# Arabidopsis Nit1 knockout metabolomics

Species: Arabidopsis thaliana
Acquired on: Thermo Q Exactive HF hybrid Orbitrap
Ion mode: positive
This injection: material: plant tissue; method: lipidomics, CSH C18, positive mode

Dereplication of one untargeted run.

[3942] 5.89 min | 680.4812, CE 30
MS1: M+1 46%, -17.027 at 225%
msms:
  383.141: 17  # C22H24O4P+
  439.204: 47  # C26H32O4P+
  495.266: 100  # C30H40O4P+
  551.329: 56  # C34H48O4P+
  607.392: 53  # C38H56O4P+ (loss of C4H11N)
  663.455: 53  # C42H64O4P+ (loss of NH3)
Annotation: The ion is C42H67NO4P+. Likely class: Organic phosphoric acids and derivatives.

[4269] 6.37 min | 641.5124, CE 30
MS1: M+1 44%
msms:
  81.070: 1  # C6H9+
  95.085: 1  # C7H11+
  337.274: 2  # C21H37O3+
  339.290: 2  # C21H39O3+
  359.255: 1  # C21H36NaO3+
  361.272: 1  # C21H38NaO3+
  641.512: 100  # precursor
Annotation: Likely formula C39H70O5 ([M+Na]+, ion C39H70NaO5+). Likely class: Glycerolipids.

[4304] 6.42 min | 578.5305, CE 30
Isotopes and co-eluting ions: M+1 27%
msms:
  79.055: 9  # C6H7+
  81.070: 100  # C6H9+
  83.086: 10  # C6H11+
  93.070: 20  # C7H9+
  95.086: 59  # C7H11+
  105.070: 9  # C8H9+
  107.086: 27  # C8H11+
  109.101: 34  # C8H13+
  119.086: 10  # C9H11+
  121.101: 27  # C9H13+
  123.117: 20  # C9H15+
  133.101: 11  # C10H13+
  135.117: 19  # C10H15+
  137.133: 16  # C10H17+
  147.117: 11  # C11H15+
  149.133: 22  # C11H17+
  159.117: 11  # C12H15+
  161.133: 12  # C12H17+
  163.148: 12  # C12H19+
  175.148: 10  # C13H19+
  177.165: 8  # C13H21+
  189.164: 6  # C14H21+
  201.163: 5  # C15H21+
  203.181: 8
  215.180: 9  # C16H23+
  545.507: 7
Annotation: Best ion formula, uncertain: C40H68NO+.

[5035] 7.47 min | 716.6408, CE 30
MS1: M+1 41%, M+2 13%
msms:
  71.086: 22  # C5H11+
  75.044: 8  # C3H7O2+
  81.070: 17  # C6H9+
  83.086: 15  # C6H11+
  85.101: 20  # C6H13+
  95.086: 29  # C7H11+
  97.101: 17  # C7H13+
  109.101: 16  # C8H13+
  111.117: 7  # C8H15+
  113.060: 5  # C6H9O2+
  123.117: 11  # C9H15+
  131.071: 8  # C6H11O3+
  137.133: 7  # C10H17+
  267.268: 23  # C18H35O+
  341.305: 97  # C21H41O3+
  397.331: 12
  415.342: 22  # C24H47O5+
  575.504: 10
  607.564: 8
  681.603: 100  # C42H81O6+ (loss of H2O + NH3)
Annotation: The ion is C42H86NO7+. Likely class: Glycerolipids.

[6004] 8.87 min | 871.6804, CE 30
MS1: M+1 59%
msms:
  79.054: 1  # C6H7+
  81.070: 3  # C6H9+
  83.086: 1  # C6H11+
  93.070: 2  # C7H9+
  95.085: 2  # C7H11+
  96.857: 1
  107.086: 1  # C8H11+
  109.102: 1  # C8H13+
  121.101: 2  # C9H13+
  217.909: 1
  217.934: 1
  304.219: 1  # C23H28+•
  533.255: 2
  569.461: 1
  571.470: 2  # C35H64NaO4+
  591.442: 2  # C39H59O4+
  592.269: 1
  593.280: 4
  593.454: 4  # C37H62NaO4+
  595.475: 1  # C39H63O4+
  617.451: 3
  619.474: 1  # C41H63O4+
  621.488: 1
  871.682: 100  # precursor
Annotation: Best ion formula, uncertain: C55H92NaO6+.

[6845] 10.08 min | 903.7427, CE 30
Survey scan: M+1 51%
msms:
  79.054: 1  # C6H7+
  81.070: 3  # C6H9+
  83.085: 1  # C6H11+
  93.070: 1  # C7H9+
  95.086: 3  # C7H11+
  97.102: 1  # C7H13+
  107.086: 1  # C8H11+
  109.101: 2  # C8H13+
  121.101: 1  # C9H13+
  123.117: 1  # C9H15+
  135.118: 1  # C10H15+
  225.924: 1
  599.507: 2
  601.522: 5  # C39H69O4+
  603.544: 1
  619.477: 1
  621.489: 4  # C41H65O4+
  623.500: 6  # C39H68NaO4+
  903.742: 100  # precursor
Annotation: Likely formula C57H100O6 ([M+Na]+, ion C57H100NaO6+). Likely class: Glycerolipids.

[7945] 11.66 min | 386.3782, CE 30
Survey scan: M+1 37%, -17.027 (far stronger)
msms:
  71.086: 5  # C5H11+
  81.070: 9  # C6H9+
  83.085: 5  # C6H11+
  95.086: 10  # C7H11+
  97.101: 6  # C7H13+
  107.086: 5  # C8H11+
  109.101: 13  # C8H13+
  121.101: 6  # C9H13+
  123.117: 7  # C9H15+
  133.101: 6  # C10H13+
  135.117: 13  # C10H15+
  147.117: 24  # C11H15+
  149.132: 8  # C11H17+
  161.133: 24  # C12H17+
  175.148: 7  # C13H19+
  189.164: 6  # C14H21+
  215.180: 8  # C16H23+
  233.227: 4  # C17H29+
  243.210: 8  # C18H27+
  257.227: 4  # C19H29+
  259.242: 5  # C19H31+
  369.352: 100  # C27H45+ (loss of NH3)
Annotation: The ion is C27H48N+. Likely class: Steroids and steroid derivatives.

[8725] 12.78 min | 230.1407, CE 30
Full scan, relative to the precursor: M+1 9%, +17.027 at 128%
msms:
  82.065: 1  # C5H8N+
  103.023: 1
  124.087: 5  # C6H10N3+
  148.086: 2  # C8H10N3+ (loss of C4H6N2)
  149.081: 1
  189.114: 1  # C10H13N4+ (loss of C2H3N)
  211.920: 1
  219.140: 1
  230.140: 100  # precursor
Annotation: The ion is C12H16N5+. Likely class: Diazines.
